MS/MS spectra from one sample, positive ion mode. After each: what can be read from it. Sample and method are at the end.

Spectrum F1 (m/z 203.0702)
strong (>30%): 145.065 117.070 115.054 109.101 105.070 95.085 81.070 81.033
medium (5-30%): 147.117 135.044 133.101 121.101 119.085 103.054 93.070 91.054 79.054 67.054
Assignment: Composition C12H11O3+; not identified further. Retention 563 s.
Peak formulas, by exact mass: 67.054 = C5H7+; 79.054 = C6H7+; 81.033 = C5H5O+; 91.054 = C7H7+; 103.054 = C8H7+; 105.070 = C8H9+ loss of C4H2O3; 115.054 = C9H7+ loss of C3H4O3; 117.070 = C9H9+ loss of C3H2O3; 119.085 = C9H11+ loss of C3O3; 135.044 = C8H7O2+ loss of C4H4O; 145.065 = C10H9O+ loss of C2H2O2
Candidates for C12H10O3 [M+H]+, with the chance of each: 5-(1,3-benzodioxol-5-yl)penta-2,4-dienal, O=CC=CC=Cc1ccc2c(c1)OCO2 20%; none of these 80%

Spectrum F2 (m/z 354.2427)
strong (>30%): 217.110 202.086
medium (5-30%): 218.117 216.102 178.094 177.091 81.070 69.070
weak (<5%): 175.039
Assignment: Composition C23H32NO2+; not identified further. Retention 568 s.
Peak formulas, by exact mass: 69.070 = C5H9+; 81.070 = C6H9+; 177.091 = C11H13O2+; 202.086 = C12H12NO2+; 216.102 = C13H14NO2+; 217.110 = C13H15NO2+•; 218.117 = C13H16NO2+

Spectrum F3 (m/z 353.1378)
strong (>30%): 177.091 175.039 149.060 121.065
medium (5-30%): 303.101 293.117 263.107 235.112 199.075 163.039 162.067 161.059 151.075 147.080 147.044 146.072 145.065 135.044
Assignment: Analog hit: arctigenin | COc1cc(CC2C(=O)OCC2Cc2ccc(OC)c(OC)c2)ccc1O | [M+H-H2O]+ | delta -2.0157 | -H2. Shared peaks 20, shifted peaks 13. That gives C21H21O5+. Retention 572 s.
Peak formulas, by exact mass: 121.065 = C8H9O+; 135.044 = C8H7O2+; 145.065 = C10H9O+; 146.072 = C10H10O+•; 147.044 = C9H7O2+; 147.080 = C10H11O+; 149.060 = C9H9O2+; 151.075 = C9H11O2+; 161.059 = C10H9O2+; 163.039 = C9H7O3+; 175.039 = C10H7O3+; 177.091 = C11H13O2+; 199.075 = C13H11O2+; 235.112 = C17H15O+; 263.107 = C18H15O2+ loss of C3H6O3; 293.117 = C19H17O3+ loss of C2H4O2; 303.101 = C20H15O3+ loss of CH6O2

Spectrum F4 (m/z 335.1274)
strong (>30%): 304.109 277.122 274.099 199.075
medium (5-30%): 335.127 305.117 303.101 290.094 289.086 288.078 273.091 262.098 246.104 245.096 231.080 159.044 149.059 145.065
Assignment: Composition C21H19O4+; not identified further. Retention 572 s.
Peak formulas, by exact mass: 145.065 = C10H9O+; 149.059 = C9H9O2+; 159.044 = C10H7O2+; 199.075 = C13H11O2+; 231.080 = C17H11O+; 245.096 = C18H13O+ loss of C3H6O3; 246.104 = C18H14O+•; 262.098 = C18H14O2+•; 273.091 = C19H13O2+ loss of C2H6O2; 274.099 = C19H14O2+•; 277.122 = C19H17O2+ loss of C2H2O2; 289.086 = C19H13O3+ loss of C2H6O; 290.094 = C19H14O3+•; 303.101 = C20H15O3+ loss of CH4O; 304.109 = C20H16O3+•; 305.117 = C20H17O3+ loss of CH2O; 335.127 = C21H19O4+ (precursor)

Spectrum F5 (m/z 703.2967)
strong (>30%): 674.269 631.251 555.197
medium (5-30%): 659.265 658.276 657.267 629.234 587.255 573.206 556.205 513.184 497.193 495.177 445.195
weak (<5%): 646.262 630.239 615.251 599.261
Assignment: Unassigned. Retention 576 s.

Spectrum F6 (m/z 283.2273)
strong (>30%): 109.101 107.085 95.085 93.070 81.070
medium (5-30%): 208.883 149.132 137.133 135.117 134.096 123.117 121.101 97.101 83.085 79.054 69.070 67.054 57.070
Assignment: Composition C17H31O3+; not identified further. Retention 590 s.
Peak formulas, by exact mass: 57.070 = C4H9+; 67.054 = C5H7+; 69.070 = C5H9+; 79.054 = C6H7+; 81.070 = C6H9+; 83.085 = C6H11+; 93.070 = C7H9+; 95.085 = C7H11+; 97.101 = C7H13+; 107.085 = C8H11+; 109.101 = C8H13+; 121.101 = C9H13+; 123.117 = C9H15+; 135.117 = C10H15+; 137.133 = C10H17+; 149.132 = C11H17+

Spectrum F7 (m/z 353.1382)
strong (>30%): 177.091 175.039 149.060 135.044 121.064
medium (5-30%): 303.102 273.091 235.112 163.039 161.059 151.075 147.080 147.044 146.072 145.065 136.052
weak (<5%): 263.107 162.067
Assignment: Level 3: related to the [M+H-H2O]+ ion of arctigenin, COc1cc(CC2C(=O)OCC2Cc2ccc(OC)c(OC)c2)ccc1O, with -H2 (-2.0157 Da). 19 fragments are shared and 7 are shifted. Ion formula C21H21O5+. Treat the relationship as a lead only. Retention 606 s.
Peak formulas, by exact mass: 121.064 = C8H9O+; 135.044 = C8H7O2+; 145.065 = C10H9O+; 146.072 = C10H10O+•; 147.044 = C9H7O2+; 147.080 = C10H11O+; 149.060 = C9H9O2+; 151.075 = C9H11O2+; 161.059 = C10H9O2+; 163.039 = C9H7O3+; 175.039 = C10H7O3+; 177.091 = C11H13O2+; 235.112 = C17H15O+; 273.091 = C19H13O2+ loss of C2H8O3

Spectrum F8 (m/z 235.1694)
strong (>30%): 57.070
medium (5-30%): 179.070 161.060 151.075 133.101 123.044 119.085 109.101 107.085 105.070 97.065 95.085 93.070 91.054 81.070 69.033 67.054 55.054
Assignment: Ion C15H23O2+, likely [M+H]+ of C15H22O2; structure open. Retention 614 s.
Peak formulas, by exact mass: 55.054 = C4H7+; 57.070 = C4H9+; 67.054 = C5H7+; 69.033 = C4H5O+; 81.070 = C6H9+; 91.054 = C7H7+; 93.070 = C7H9+; 95.085 = C7H11+; 97.065 = C6H9O+; 105.070 = C8H9+; 107.085 = C8H11+; 109.101 = C8H13+; 119.085 = C9H11+; 123.044 = C7H7O2+; 133.101 = C10H13+; 151.075 = C9H11O2+ loss of C6H12

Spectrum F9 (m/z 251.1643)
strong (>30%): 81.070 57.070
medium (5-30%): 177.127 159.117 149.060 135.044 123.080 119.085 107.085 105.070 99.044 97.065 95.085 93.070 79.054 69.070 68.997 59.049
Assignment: Composition C15H23O3+; not identified further. Retention 620 s.
Peak formulas, by exact mass: 57.070 = C4H9+; 59.049 = C3H7O+; 68.997 = C3HO2+; 69.070 = C5H9+; 79.054 = C6H7+; 81.070 = C6H9+; 93.070 = C7H9+; 95.085 = C7H11+; 97.065 = C6H9O+; 99.044 = C5H7O2+; 105.070 = C8H9+; 107.085 = C8H11+; 119.085 = C9H11+; 123.080 = C8H11O+; 135.044 = C8H7O2+; 149.060 = C9H9O2+; 159.117 = C12H15+ loss of C3H8O3; 177.127 = C12H17O+ loss of C3H6O2

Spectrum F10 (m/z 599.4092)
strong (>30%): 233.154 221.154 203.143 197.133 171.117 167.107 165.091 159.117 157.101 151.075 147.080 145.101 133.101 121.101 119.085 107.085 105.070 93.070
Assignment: Composition C40H55O4+; not identified further. Retention 628 s.
Peak formulas, by exact mass: 93.070 = C7H9+; 105.070 = C8H9+; 107.085 = C8H11+; 119.085 = C9H11+; 121.101 = C9H13+; 133.101 = C10H13+; 145.101 = C11H13+; 147.080 = C10H11O+; 151.075 = C9H11O2+; 157.101 = C12H13+; 159.117 = C12H15+; 165.091 = C10H13O2+; 167.107 = C10H15O2+; 171.117 = C13H15+; 197.133 = C15H17+; 203.143 = C14H19O+; 221.154 = C14H21O2+; 233.154 = C15H21O2+

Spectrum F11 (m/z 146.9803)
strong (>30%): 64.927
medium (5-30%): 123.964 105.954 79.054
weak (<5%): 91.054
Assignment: No confident match or formula. Retention 630 s.

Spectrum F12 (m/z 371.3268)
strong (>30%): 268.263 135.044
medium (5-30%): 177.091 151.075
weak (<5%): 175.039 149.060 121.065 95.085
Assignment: Composition C21H43N2O3+; not identified further. Retention 632 s.
Peak formulas, by exact mass: 135.044 = C8H7O2+; 149.060 = C9H9O2+; 151.075 = C9H11O2+; 177.091 = C11H13O2+; 268.263 = C17H34NO+

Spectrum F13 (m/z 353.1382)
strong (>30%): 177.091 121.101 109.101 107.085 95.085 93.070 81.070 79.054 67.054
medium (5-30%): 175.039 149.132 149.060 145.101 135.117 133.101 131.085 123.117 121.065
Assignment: Ion formula probably C21H21O5+. Retention 636 s.
Peak formulas, by exact mass: 67.054 = C5H7+; 79.054 = C6H7+; 81.070 = C6H9+; 93.070 = C7H9+; 95.085 = C7H11+; 107.085 = C8H11+; 109.101 = C8H13+; 121.065 = C8H9O+; 121.101 = C9H13+; 123.117 = C9H15+; 131.085 = C10H11+; 133.101 = C10H13+; 135.117 = C10H15+; 145.101 = C11H13+; 149.060 = C9H9O2+; 175.039 = C10H7O3+; 177.091 = C11H13O2+

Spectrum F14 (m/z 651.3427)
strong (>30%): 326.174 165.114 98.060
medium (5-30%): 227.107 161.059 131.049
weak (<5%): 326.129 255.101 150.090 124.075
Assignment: Composition C40H47N2O6+; not identified further. Retention 641 s.
Peak formulas, by exact mass: 98.060 = C5H8NO+; 124.075 = C7H10NO+; 131.049 = C9H7O+; 161.059 = C10H9O2+; 165.114 = C10H15NO+•; 227.107 = C15H15O2+; 255.101 = C16H15O3+; 326.174 = C20H24NO3+

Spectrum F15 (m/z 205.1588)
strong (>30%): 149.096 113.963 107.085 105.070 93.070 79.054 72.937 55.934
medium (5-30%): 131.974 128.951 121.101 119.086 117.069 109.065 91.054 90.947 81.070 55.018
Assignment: Composition C14H21O+; not identified further. Retention 655 s.
Peak formulas, by exact mass: 55.018 = C3H3O+; 79.054 = C6H7+; 81.070 = C6H9+; 91.054 = C7H7+; 93.070 = C7H9+; 105.070 = C8H9+; 107.085 = C8H11+ loss of C6H10O; 109.065 = C7H9O+ loss of C7H12; 117.069 = C9H9+ loss of C5H12O; 119.086 = C9H11+ loss of C5H10O; 121.101 = C9H13+ loss of C5H8O; 149.096 = C10H13O+ loss of C4H8

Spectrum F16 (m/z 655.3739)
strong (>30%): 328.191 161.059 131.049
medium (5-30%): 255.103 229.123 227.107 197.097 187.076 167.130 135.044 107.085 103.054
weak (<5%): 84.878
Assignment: Composition C40H51N2O6+; not identified further. Retention 659 s.
Peak formulas, by exact mass: 103.054 = C8H7+; 107.085 = C8H11+; 131.049 = C9H7O+; 135.044 = C8H7O2+; 161.059 = C10H9O2+; 187.076 = C12H11O2+; 197.097 = C14H13O+; 227.107 = C15H15O2+; 229.123 = C15H17O2+; 328.191 = C20H26NO3+

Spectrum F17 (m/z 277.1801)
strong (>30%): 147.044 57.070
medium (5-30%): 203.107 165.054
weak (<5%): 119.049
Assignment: Composition C17H25O3+; not identified further. Retention 662 s.
Peak formulas, by exact mass: 57.070 = C4H9+; 147.044 = C9H7O2+; 165.054 = C9H9O3+; 203.107 = C13H15O2+ loss of C4H10O

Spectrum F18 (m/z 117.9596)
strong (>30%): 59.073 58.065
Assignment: No annotation. Retention 676 s.

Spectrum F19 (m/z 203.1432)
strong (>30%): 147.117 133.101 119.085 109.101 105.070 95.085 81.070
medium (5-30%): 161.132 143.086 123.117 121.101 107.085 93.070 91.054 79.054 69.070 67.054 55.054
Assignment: Composition C14H19O+; not identified further. Retention 683 s.
Peak formulas, by exact mass: 55.054 = C4H7+; 67.054 = C5H7+; 69.070 = C5H9+; 79.054 = C6H7+; 81.070 = C6H9+; 91.054 = C7H7+; 93.070 = C7H9+; 95.085 = C7H11+; 105.070 = C8H9+ loss of C6H10O; 107.085 = C8H11+ loss of C6H8O; 109.101 = C8H13+ loss of C6H6O; 119.085 = C9H11+ loss of C5H8O; 121.101 = C9H13+ loss of C5H6O; 123.117 = C9H15+ loss of C5H4O; 133.101 = C10H13+ loss of C4H6O; 143.086 = C11H11+ loss of C3H8O; 147.117 = C11H15+ loss of C3H4O; 161.132 = C12H17+ loss of C2H2O

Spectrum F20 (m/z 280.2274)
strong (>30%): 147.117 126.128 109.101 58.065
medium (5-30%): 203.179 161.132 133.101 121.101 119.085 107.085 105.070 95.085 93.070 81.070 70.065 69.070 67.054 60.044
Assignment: Ion formula probably C17H30NO2+. Retention 693 s.
Peak formulas, by exact mass: 58.065 = C3H8N+; 60.044 = C2H6NO+; 67.054 = C5H7+; 69.070 = C5H9+; 70.065 = C4H8N+; 81.070 = C6H9+; 93.070 = C7H9+; 95.085 = C7H11+; 105.070 = C8H9+; 107.085 = C8H11+; 109.101 = C8H13+; 119.085 = C9H11+; 121.101 = C9H13+; 126.128 = C8H16N+; 133.101 = C10H13+; 147.117 = C11H15+; 161.132 = C12H17+; 203.179 = C15H23+ loss of C2H7NO2

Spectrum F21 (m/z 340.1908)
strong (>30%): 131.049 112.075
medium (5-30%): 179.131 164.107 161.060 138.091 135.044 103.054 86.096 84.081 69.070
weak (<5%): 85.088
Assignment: Composition C21H26NO3+; not identified further. Retention 693 s.
Peak formulas, by exact mass: 69.070 = C5H9+; 84.081 = C5H10N+; 86.096 = C5H12N+; 103.054 = C8H7+; 112.075 = C6H10NO+; 131.049 = C9H7O+; 135.044 = C8H7O2+; 138.091 = C8H12NO+; 161.060 = C10H9O2+; 164.107 = C10H14NO+; 179.131 = C11H17NO+•

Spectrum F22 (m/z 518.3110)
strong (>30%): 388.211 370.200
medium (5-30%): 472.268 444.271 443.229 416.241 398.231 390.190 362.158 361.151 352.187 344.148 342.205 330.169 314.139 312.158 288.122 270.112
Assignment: Not annotated. Retention 701 s.

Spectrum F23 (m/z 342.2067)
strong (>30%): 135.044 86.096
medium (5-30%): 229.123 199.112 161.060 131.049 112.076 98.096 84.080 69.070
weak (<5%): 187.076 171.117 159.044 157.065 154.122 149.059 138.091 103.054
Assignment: C21H27NO3, seen as [M+H]+. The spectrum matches Pipernonaline, O=C(C=CCCCCC=Cc1ccc2c(c1)OCO2)N1CCCCC1 (MSI level 2). Retention 712 s.
Peak formulas, by exact mass: 69.070 = C5H9+; 84.080 = C5H10N+ tetrahydropyridinium (piperidine type); 86.096 = C5H12N+; 98.096 = C6H12N+; 112.076 = C6H10NO+; 131.049 = C9H7O+; 135.044 = C8H7O2+; 138.091 = C8H12NO+; 149.059 = C9H9O2+; 154.122 = C9H16NO+; 157.065 = C11H9O+; 159.044 = C10H7O2+; 161.060 = C10H9O2+; 171.117 = C13H15+; 199.112 = C14H15O+; 229.123 = C15H17O2+

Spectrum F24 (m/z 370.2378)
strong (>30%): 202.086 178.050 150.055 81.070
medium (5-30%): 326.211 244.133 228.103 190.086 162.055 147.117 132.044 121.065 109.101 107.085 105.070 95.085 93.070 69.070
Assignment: Ion formula probably C23H32NO3+. Retention 713 s.
Peak formulas, by exact mass: 69.070 = C5H9+; 81.070 = C6H9+; 93.070 = C7H9+; 95.085 = C7H11+; 105.070 = C8H9+; 107.085 = C8H11+; 109.101 = C8H13+; 121.065 = C8H9O+; 132.044 = C8H6NO+; 147.117 = C11H15+; 150.055 = C8H8NO2+; 162.055 = C9H8NO2+; 178.050 = C9H8NO3+; 190.086 = C11H12NO2+; 202.086 = C12H12NO2+; 244.133 = C15H18NO2+; 326.211 = C21H28NO2+ loss of C2H4O

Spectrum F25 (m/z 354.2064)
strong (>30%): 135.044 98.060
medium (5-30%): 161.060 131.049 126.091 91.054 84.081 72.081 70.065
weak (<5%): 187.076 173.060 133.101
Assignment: Composition C22H28NO3+; not identified further. Retention 720 s.
Peak formulas, by exact mass: 70.065 = C4H8N+; 72.081 = C4H10N+; 84.081 = C5H10N+; 91.054 = C7H7+; 98.060 = C5H8NO+; 126.091 = C7H12NO+; 131.049 = C9H7O+; 133.101 = C10H13+; 135.044 = C8H7O2+; 161.060 = C10H9O2+

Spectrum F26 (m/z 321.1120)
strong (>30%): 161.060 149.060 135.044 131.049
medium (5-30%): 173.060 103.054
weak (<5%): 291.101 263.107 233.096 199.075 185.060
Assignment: Composition C20H17O4+; not identified further. Retention 721 s.
Peak formulas, by exact mass: 103.054 = C8H7+; 131.049 = C9H7O+; 135.044 = C8H7O2+; 149.060 = C9H9O2+; 161.060 = C10H9O2+; 173.060 = C11H9O2+; 185.060 = C12H9O2+; 233.096 = C17H13O+ loss of C3H4O3; 263.107 = C18H15O2+ loss of C2H2O2

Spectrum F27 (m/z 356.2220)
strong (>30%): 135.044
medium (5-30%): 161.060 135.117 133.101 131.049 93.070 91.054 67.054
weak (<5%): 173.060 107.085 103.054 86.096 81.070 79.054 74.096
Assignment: Composition C22H30NO3+; not identified further. Retention 731 s.
Peak formulas, by exact mass: 67.054 = C5H7+; 74.096 = C4H12N+; 79.054 = C6H7+; 91.054 = C7H7+; 93.070 = C7H9+; 131.049 = C9H7O+; 133.101 = C10H13+; 135.044 = C8H7O2+; 135.117 = C10H15+; 161.060 = C10H9O2+

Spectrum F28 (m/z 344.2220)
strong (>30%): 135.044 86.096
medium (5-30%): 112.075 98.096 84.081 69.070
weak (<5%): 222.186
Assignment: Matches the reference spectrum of Piperolein B. Formula C21H29NO3, ion [M+H]+, structure C1CCN(C(=O)CCCCCCC=Cc2ccc3c(c2)OCO3)CC1. Retention 737 s.
Peak formulas, by exact mass: 69.070 = C5H9+; 84.081 = C5H10N+ tetrahydropyridinium (piperidine type); 86.096 = C5H12N+; 98.096 = C6H12N+; 112.075 = C6H10NO+; 135.044 = C8H7O2+; 222.186 = C14H24NO+

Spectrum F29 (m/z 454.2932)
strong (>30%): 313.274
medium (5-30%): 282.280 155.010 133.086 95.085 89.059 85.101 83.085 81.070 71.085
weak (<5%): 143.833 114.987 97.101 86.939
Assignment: [M+H]+ of LPE 16:0, C21H44NO7P (rule-based lipid annotation). Retention 741 s.
Peak formulas, by exact mass: 71.085 = C5H11+; 81.070 = C6H9+; 83.085 = C6H11+; 85.101 = C6H13+; 89.059 = C4H9O2+; 95.085 = C7H11+; 97.101 = C7H13+; 133.086 = C6H13O3+; 155.010 = C3H8O5P+; 282.280 = C18H36NO+; 313.274 = C19H37O3+

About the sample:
Sample origin: Piper
Mass spectrometer: Orbitrap ID-X
Preparation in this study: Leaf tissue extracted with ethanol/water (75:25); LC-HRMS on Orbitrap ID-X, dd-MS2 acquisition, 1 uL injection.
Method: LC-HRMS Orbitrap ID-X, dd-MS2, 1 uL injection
Material: leaf
Extract: ethanol/water 75:25
Study: Piper Plants LC-HRMS Screening
